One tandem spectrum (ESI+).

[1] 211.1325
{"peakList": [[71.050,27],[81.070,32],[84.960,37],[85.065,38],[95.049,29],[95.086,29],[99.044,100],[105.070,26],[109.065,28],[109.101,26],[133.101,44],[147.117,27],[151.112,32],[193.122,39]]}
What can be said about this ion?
Ion formula C12H19O3+; adduct and structure open. Retention time: 8.3 min.
Annotated peaks: 71.050: C4H7O+; 81.070: C6H9+; 85.065: C5H9O+; 95.049: C6H7O+; 95.086: C7H11+; 99.044: C5H7O2+; 105.070: C8H9+; 109.065: C7H9O+; 109.101: C8H13+; 147.117: C11H15+ (loss of CH2O2 + H2O); 151.112: C10H15O+ (loss of C2H4O2); 193.122: C12H17O2+ (loss of H2O)

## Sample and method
Organism or sample type: Homo sapiens
Mass spectrometer: Q Exactive
Material: anal region
Method: C18 positive ESI, Q Exactive
Clinical group: healthy
Extract: ethanol-water (9:1)
Title: Amerindians UrbanizationGradient
